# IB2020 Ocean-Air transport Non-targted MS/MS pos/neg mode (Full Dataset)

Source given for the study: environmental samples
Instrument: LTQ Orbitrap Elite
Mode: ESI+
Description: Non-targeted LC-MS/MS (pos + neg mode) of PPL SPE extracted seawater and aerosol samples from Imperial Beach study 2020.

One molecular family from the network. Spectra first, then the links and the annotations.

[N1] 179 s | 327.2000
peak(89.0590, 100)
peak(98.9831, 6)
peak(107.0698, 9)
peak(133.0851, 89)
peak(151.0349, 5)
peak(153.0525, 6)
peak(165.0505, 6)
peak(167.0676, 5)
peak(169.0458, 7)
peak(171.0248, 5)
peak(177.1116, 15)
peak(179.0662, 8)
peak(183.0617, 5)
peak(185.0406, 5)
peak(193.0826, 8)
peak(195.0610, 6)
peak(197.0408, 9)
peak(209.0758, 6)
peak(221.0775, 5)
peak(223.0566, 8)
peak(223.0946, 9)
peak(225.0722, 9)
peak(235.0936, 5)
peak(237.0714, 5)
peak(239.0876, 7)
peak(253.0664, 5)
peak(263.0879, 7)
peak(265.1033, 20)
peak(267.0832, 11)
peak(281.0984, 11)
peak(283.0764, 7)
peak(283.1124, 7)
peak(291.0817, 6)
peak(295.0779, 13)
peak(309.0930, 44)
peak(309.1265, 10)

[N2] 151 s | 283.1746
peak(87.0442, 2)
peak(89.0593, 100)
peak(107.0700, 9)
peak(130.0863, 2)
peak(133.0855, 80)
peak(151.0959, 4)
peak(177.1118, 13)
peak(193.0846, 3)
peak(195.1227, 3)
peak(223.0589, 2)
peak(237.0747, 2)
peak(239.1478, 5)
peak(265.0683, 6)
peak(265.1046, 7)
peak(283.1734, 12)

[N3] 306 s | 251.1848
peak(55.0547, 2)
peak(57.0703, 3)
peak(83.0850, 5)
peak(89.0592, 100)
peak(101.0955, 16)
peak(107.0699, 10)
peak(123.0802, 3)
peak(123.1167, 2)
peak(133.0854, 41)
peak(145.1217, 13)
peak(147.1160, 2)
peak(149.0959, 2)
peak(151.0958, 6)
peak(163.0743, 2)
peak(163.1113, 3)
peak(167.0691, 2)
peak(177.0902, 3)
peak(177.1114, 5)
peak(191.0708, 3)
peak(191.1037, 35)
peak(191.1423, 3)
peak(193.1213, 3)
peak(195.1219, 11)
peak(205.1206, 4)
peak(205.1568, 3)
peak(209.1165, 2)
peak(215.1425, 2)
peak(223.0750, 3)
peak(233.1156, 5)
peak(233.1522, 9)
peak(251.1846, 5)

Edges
N3 to N2: +31.9898, +O2
N2 to N1: +44.0255, +C2H4O

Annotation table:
N2: Main product ions: 177.1118 C8H17O4+, 133.0855 C6H13O3+, 89.0593 C4H9O2+. C12H26O7, seen as [M+H]+. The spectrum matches Hexaethylene glycol, OCCOCCOCCOCCOCCOCCO (MSI level 2).
N3: Assigned ions: 145.1217 C8H17O2+, 133.0854 C6H13O3+, 101.0955 C6H13O+, 89.0592 C4H9O2+. The ion is C12H27O5+.
N1: Main product ions: 133.0851 C6H13O3+, 89.0590 C4H9O2+. C14H30O8, seen as [M+H]+; assigned to heptaethylene glycol, OCCOCCOCCOCCOCCOCCOCCO. Likely class: Organooxygen compounds.
